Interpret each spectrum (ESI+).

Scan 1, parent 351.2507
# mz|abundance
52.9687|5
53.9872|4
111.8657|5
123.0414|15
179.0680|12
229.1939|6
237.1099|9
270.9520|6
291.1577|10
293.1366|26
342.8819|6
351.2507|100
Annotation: Unknown. RT 6.4 min.

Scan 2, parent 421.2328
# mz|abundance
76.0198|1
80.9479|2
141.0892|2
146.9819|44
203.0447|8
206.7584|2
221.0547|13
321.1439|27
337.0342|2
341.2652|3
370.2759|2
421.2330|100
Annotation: C18H39NaO7P+; most likely C18H39O7P as [M+Na]+. No structure assigned. Likely class: Organic phosphoric acids and derivatives. Confidence 1.00. RT 6.5 min.
Structure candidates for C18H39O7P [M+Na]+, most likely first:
17% Tri(butoxyethyl)phosphate, CCCCOCCOP(=O)(OCCOCCCC)OCCOCCCC
83% something else
Annotated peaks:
421.2330 C18H39NaO7P+ precursor
321.1439 C12H27NaO6P+
221.0547 C6H15NaO5P+
203.0447 C6H13NaO4P+
146.9819 C2H5NaO4P+
141.0892 C6H14NaO2+

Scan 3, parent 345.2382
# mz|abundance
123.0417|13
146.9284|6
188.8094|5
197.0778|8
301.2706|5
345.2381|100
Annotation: No annotation. RT 6.8 min.

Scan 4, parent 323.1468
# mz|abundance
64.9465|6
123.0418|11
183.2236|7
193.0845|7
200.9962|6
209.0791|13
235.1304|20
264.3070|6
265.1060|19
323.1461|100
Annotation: C15H24NaO6+; most likely C15H24O6 as [M+Na]+. No structure assigned. Confidence 0.96. RT 6.8 min.
Structure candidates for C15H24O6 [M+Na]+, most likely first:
6% C=CCOC1C(C2COC(C)(C)O2)OC2OC(C)(C)OC21
6% C=CCC1(O)C(C2COC(C)(C)O2)OC2OC(C)(C)OC21
3% C=CC1(O)C2OC(C)(C)OC2OC1(C)C1COC(C)(C)O1
85% something else
Annotated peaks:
323.1461 C15H24NaO6+ precursor
265.1060 C12H18NaO5+ (loss of C3H6O)
235.1304 C12H20NaO3+ (loss of C3H4O3)
209.0791 C9H14NaO4+
193.0845 C9H14NaO3+
123.0418 C5H8NaO2+

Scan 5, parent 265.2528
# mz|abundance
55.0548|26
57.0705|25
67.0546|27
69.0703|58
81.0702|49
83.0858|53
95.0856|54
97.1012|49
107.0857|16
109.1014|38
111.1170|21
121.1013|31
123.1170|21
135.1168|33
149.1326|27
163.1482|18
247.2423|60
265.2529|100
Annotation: Lipid FA 18:1 (C18H34O2, [M+H-H2O]+), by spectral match. Belongs to fatty acid. RT 6.8 min.
Annotated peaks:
265.2529 C18H33O+ precursor
247.2423 C18H31+ (loss of H2O)
163.1482 C12H19+
149.1326 C11H17+
135.1168 C10H15+
123.1170 C9H15+
121.1013 C9H13+
111.1170 C8H15+
109.1014 C8H13+
107.0857 C8H11+
97.1012 C7H13+
95.0856 C7H11+
83.0858 C6H11+
81.0702 C6H9+
69.0703 C5H9+
67.0546 C5H7+
57.0705 C4H9+
55.0548 C4H7+

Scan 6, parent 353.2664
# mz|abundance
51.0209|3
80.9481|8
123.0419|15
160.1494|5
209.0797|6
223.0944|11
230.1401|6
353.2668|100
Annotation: No annotation. RT 6.8 min.

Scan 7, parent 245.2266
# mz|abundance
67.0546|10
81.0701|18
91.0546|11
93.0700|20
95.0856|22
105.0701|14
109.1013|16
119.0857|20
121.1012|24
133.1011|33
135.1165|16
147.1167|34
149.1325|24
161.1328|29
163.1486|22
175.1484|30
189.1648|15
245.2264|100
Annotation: Composition C18H29+; not identified further. Confidence 1.00. RT 7.0 min.
Annotated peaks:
245.2264 C18H29+ precursor
189.1648 C14H21+ (loss of C4H8)
175.1484 C13H19+ (loss of C5H10)
163.1486 C12H19+ (loss of C6H10)
161.1328 C12H17+ (loss of C6H12)
149.1325 C11H17+ (loss of C7H12)
147.1167 C11H15+ (loss of C7H14)
135.1165 C10H15+
133.1011 C10H13+
121.1012 C9H13+
119.0857 C9H11+
109.1013 C8H13+
105.0701 C8H9+
95.0856 C7H11+
93.0700 C7H9+
91.0546 C7H7+
81.0701 C6H9+
67.0546 C5H7+

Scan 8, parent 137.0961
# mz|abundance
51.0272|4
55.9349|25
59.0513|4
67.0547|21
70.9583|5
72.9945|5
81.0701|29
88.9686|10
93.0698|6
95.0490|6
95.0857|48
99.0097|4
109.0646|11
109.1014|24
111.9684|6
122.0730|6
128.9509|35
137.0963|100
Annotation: Composition C9H13O+; not identified further. Confidence 1.00. RT 7.0 min.
Annotated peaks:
137.0963 C9H13O+ precursor
122.0730 C8H10O+•
109.1014 C8H13+ (loss of CO)
109.0646 C7H9O+ (loss of C2H4)
95.0857 C7H11+ (loss of C2H2O)
95.0490 C6H7O+ (loss of C3H6)
93.0698 C7H9+ (loss of C2H4O)
81.0701 C6H9+ (loss of C3H4O)
67.0547 C5H7+ (loss of C4H6O)

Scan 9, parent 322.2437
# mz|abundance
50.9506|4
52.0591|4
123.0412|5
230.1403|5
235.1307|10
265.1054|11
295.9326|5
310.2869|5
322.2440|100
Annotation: No confident match or formula. RT 7.0 min.

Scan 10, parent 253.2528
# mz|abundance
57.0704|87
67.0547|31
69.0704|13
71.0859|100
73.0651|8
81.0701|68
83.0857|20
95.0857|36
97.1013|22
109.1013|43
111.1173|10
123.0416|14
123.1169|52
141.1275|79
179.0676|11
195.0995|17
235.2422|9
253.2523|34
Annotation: Composition C17H33O+; not identified further. Confidence 1.00. RT 7.1 min.
Annotated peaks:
253.2523 C17H33O+ precursor
235.2422 C17H31+ (loss of H2O)
141.1275 C9H17O+
123.1169 C9H15+
111.1173 C8H15+
109.1013 C8H13+
97.1013 C7H13+
95.0857 C7H11+
83.0857 C6H11+
81.0701 C6H9+
73.0651 C4H9O+
71.0859 C5H11+
69.0704 C5H9+
67.0547 C5H7+
57.0704 C4H9+

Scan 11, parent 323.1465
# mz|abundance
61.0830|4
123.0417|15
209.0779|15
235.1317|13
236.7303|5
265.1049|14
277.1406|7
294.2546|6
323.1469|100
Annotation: C15H24NaO6+; most likely C15H24O6 as [M+Na]+. No structure assigned. Confidence 0.94. RT 7.3 min.
Structure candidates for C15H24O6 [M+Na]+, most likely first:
6% C=CCOC1C(C2COC(C)(C)O2)OC2OC(C)(C)OC21
6% C=CCC1(O)C(C2COC(C)(C)O2)OC2OC(C)(C)OC21
3% C=CC1(O)C2OC(C)(C)OC2OC1(C)C1COC(C)(C)O1
85% something else
Annotated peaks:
323.1469 C15H24NaO6+ precursor
277.1406 C14H22NaO4+ (loss of CH2O2)
265.1049 C12H18NaO5+ (loss of C3H6O)
235.1317 C12H20NaO3+ (loss of C3H4O3)
209.0779 C9H14NaO4+
123.0417 C5H8NaO2+

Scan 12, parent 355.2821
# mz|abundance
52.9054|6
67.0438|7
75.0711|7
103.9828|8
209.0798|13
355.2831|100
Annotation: Not annotated. RT 7.3 min.

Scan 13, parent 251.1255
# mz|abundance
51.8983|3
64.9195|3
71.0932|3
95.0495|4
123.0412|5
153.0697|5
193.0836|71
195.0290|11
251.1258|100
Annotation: Composition C12H20NaO4+; not identified further. Confidence 0.94. RT 7.4 min.
Annotated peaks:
251.1258 C12H20NaO4+ precursor
193.0836 C9H14NaO3+ (loss of C3H6O)
123.0412 C5H8NaO2+
95.0495 C6H7O+

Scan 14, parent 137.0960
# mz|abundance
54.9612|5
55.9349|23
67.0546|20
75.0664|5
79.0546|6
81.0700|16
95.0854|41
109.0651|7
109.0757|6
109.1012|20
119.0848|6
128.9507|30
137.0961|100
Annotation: Composition C9H13O+; not identified further. Confidence 1.00. RT 7.5 min.
Annotated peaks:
137.0961 C9H13O+ precursor
119.0848 C9H11+ (loss of H2O)
109.1012 C8H13+ (loss of CO)
109.0651 C7H9O+ (loss of C2H4)
95.0854 C7H11+ (loss of C2H2O)
81.0700 C6H9+ (loss of C3H4O)
79.0546 C6H7+ (loss of C3H6O)
67.0546 C5H7+ (loss of C4H6O)

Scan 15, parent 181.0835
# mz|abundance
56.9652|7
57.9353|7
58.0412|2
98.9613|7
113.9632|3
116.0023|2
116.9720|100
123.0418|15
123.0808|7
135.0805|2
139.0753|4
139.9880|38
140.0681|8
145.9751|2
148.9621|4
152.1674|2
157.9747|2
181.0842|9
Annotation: Unknown. RT 7.5 min.

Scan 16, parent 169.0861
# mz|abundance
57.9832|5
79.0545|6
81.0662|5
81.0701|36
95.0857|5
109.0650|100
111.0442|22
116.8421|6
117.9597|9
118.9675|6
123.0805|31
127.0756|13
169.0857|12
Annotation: C9H13O3+; most likely C9H12O3 as [M+H]+. No structure assigned. Confidence 0.92. RT 7.8 min.
Structure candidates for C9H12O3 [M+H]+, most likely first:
40% 3-methyl-2-(3-oxobutyl)-2H-furan-5-one, CC(=O)CCC1OC(=O)C=C1C
10% 3,5-dimethyl-5-(2-oxopropyl)furan-2-one, CC(=O)CC1(C)C=C(C)C(=O)O1
5% CC(=O)CCC1=C(C)COC1=O (in silico)
45% something else
Annotated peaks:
169.0857 C9H13O3+ precursor
127.0756 C7H11O2+ (loss of C2H2O)
123.0805 C8H11O+ (loss of CH2O2)
111.0442 C6H7O2+ (loss of C3H6O)
109.0650 C7H9O+ (loss of C2H4O2)
95.0857 C7H11+ (loss of C2H2O3)
81.0701 C6H9+ (loss of C3H4O3)
79.0545 C6H7+ (loss of C3H6O3)

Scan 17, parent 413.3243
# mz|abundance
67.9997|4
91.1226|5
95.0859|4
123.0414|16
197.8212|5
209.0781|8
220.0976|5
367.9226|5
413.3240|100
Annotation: Unassigned. RT 7.9 min.

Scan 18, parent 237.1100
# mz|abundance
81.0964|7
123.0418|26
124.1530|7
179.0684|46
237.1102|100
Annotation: Composition C11H18NaO4+; not identified further. Confidence 0.93. RT 7.9 min.
Annotated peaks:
237.1102 C11H18NaO4+ precursor
179.0684 C8H12NaO3+ (loss of C3H6O)
123.0418 C5H8NaO2+

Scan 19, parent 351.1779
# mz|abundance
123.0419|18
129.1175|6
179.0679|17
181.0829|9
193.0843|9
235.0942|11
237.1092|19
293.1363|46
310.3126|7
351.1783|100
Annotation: C17H28NaO6+; most likely C17H28O6 as [M+Na]+. No structure assigned. Confidence 0.92. RT 8.4 min.
Structure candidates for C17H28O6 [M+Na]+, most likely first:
12% CC(=O)OC1C2OC(C)(C)OC2CCC12OC(C)(C)OC2(C)C
5% CC(C)C=CC1(O)C(C2COC(C)(C)O2)OC2OC(C)(C)OC21
83% something else
Annotated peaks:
351.1783 C17H28NaO6+ precursor
293.1363 C14H22NaO5+ (loss of C3H6O)
237.1092 C11H18NaO4+
235.0942 C11H16NaO4+
193.0843 C9H14NaO3+
181.0829 C8H14NaO3+
179.0679 C8H12NaO3+
123.0419 C5H8NaO2+

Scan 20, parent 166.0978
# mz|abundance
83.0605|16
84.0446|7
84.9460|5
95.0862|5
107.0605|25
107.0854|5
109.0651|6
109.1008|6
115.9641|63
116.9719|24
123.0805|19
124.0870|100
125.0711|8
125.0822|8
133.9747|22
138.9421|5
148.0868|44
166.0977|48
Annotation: C8H12N3O+; most likely C8H11N3O as [M+H]+. No structure assigned. Confidence 0.94. RT 8.8 min.
Annotated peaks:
166.0977 C8H12N3O+ precursor
148.0868 C8H10N3+ (loss of H2O)
125.0711 C6H9N2O+ (loss of C2H3N)
124.0870 C6H10N3+ (loss of C2H2O)
107.0605 C6H7N2+ (loss of C2H5NO)
95.0862 C7H11+ (loss of CHN3O)
84.0446 C4H6NO+ (loss of C4H6N2)
83.0605 C4H7N2+ (loss of C4H5NO)

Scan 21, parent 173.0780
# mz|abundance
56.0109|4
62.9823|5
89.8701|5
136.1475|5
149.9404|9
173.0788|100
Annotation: Unassigned. RT 8.8 min.

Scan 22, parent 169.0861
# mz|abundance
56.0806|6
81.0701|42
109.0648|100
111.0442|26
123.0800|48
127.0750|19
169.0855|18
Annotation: C9H13O3+; most likely C9H12O3 as [M+H]+. No structure assigned. Confidence 0.96. RT 8.9 min.
Structure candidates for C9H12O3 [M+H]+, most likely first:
40% 3-methyl-2-(3-oxobutyl)-2H-furan-5-one, CC(=O)CCC1OC(=O)C=C1C
10% 3,5-dimethyl-5-(2-oxopropyl)furan-2-one, CC(=O)CC1(C)C=C(C)C(=O)O1
5% CC(=O)CCC1=C(C)COC1=O (in silico)
45% something else
Annotated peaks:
169.0855 C9H13O3+ precursor
127.0750 C7H11O2+ (loss of C2H2O)
123.0800 C8H11O+ (loss of CH2O2)
111.0442 C6H7O2+ (loss of C3H6O)
109.0648 C7H9O+ (loss of C2H4O2)
81.0701 C6H9+ (loss of C3H4O3)

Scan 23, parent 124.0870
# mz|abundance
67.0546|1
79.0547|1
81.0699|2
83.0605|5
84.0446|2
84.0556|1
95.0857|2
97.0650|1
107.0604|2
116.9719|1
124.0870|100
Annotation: Composition C6H10N3+; not identified further. Likely class: Diazines. Confidence 1.00. RT 9.3 min.
Annotated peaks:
124.0870 C6H10N3+ precursor
107.0604 C6H7N2+ (loss of NH3)
84.0556 C3H6N3+ (loss of C3H4)
83.0605 C4H7N2+ (loss of C2H3N)
67.0546 C5H7+ (loss of CH3N3)

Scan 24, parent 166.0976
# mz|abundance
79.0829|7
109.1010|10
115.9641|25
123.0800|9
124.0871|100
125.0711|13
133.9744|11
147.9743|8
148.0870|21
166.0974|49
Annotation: C8H12N3O+; most likely C8H11N3O as [M+H]+. No structure assigned. Likely class: Organonitrogen compounds. Confidence 0.94. RT 9.3 min.
Structure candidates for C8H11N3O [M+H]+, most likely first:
5% N-(4,6-dimethylpyrimidin-2-yl)acetamide, CC(=O)Nc1nc(C)cc(C)n1
5% N-(2,5-dimethylpyrimidin-4-yl)acetamide, CC(=O)Nc1nc(C)ncc1C (in silico)
90% something else
Annotated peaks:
166.0974 C8H12N3O+ precursor
148.0870 C8H10N3+ (loss of H2O)
125.0711 C6H9N2O+ (loss of C2H3N)
124.0871 C6H10N3+ (loss of C2H2O)

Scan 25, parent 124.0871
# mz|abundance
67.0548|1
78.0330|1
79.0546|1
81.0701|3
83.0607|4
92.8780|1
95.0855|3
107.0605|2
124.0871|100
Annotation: Composition C6H10N3+; not identified further. Likely class: Diazines. Confidence 1.00. RT 10.0 min.
Annotated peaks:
124.0871 C6H10N3+ precursor
107.0605 C6H7N2+ (loss of NH3)
83.0607 C4H7N2+ (loss of C2H3N)
78.0330 C5H4N+ (loss of CH6N2)
67.0548 C5H7+ (loss of CH3N3)

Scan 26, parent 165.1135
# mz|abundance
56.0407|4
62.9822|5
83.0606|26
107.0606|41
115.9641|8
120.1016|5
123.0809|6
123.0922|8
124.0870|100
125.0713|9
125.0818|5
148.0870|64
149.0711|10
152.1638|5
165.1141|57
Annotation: Composition C8H13N4+; not identified further. Confidence 1.00. RT 11.8 min.
Annotated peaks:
165.1141 C8H13N4+ precursor
148.0870 C8H10N3+ (loss of NH3)
125.0818 C5H9N4+ (loss of C3H4)
124.0870 C6H10N3+ (loss of C2H3N)
123.0922 C7H11N2+ (loss of CH2N2)
107.0606 C6H7N2+ (loss of C2H6N2)
83.0606 C4H7N2+ (loss of C4H6N2)

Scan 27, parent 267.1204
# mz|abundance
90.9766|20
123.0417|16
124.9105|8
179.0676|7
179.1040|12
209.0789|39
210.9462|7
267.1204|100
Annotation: Composition C12H20NaO5+; not identified further. Confidence 0.92. RT 11.8 min.
Annotated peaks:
267.1204 C12H20NaO5+ precursor
209.0789 C9H14NaO4+ (loss of C3H6O)
179.1040 C9H16NaO2+ (loss of C3H4O3)
179.0676 C8H12NaO3+ (loss of C4H8O2)
123.0417 C5H8NaO2+

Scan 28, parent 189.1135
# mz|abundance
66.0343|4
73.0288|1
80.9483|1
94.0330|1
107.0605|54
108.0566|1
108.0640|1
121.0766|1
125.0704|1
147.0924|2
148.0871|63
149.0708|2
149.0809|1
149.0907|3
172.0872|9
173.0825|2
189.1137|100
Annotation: Composition C10H13N4+; not identified further. Confidence 0.99. RT 11.8 min.
Annotated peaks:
189.1137 C10H13N4+ precursor
172.0872 C10H10N3+ (loss of NH3)
148.0871 C8H10N3+ (loss of C2H3N)
107.0605 C6H7N2+ (loss of C4H6N2)
66.0343 C4H4N+

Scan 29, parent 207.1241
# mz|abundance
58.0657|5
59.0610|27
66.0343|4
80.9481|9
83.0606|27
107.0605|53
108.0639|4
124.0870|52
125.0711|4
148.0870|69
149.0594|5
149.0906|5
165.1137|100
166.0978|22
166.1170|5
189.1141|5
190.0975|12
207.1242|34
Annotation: Composition C10H15N4O+; not identified further. Confidence 0.99. RT 11.8 min.
Annotated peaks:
207.1242 C10H15N4O+ precursor
190.0975 C10H12N3O+ (loss of NH3)
189.1141 C10H13N4+ (loss of H2O)
166.0978 C8H12N3O+ (loss of C2H3N)
165.1137 C8H13N4+ (loss of C2H2O)
148.0870 C8H10N3+ (loss of C2H5NO)
125.0711 C6H9N2O+ (loss of C4H6N2)
124.0870 C6H10N3+ (loss of C4H5NO)
107.0605 C6H7N2+
83.0606 C4H7N2+
66.0343 C4H4N+
59.0610 C2H7N2+
58.0657 C3H8N+

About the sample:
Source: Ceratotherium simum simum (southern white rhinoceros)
Mass spectrometer: Q Exactive
Preparation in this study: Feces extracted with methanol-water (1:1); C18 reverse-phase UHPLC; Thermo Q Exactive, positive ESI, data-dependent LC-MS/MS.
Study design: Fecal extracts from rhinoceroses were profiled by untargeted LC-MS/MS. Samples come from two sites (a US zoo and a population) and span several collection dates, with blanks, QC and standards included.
Run details: sex: female; health: healthy; latitude and longitude as deposited: 32.88 N, 117.23 W; extract: methanol-water (1:1); method: C18 reverse phase, positive ESI, Q Exactive; material: feces; setting: zoo
Dataset: SD Zoo - Rhino fecal samples 2019
Tags: Rhino, fecal
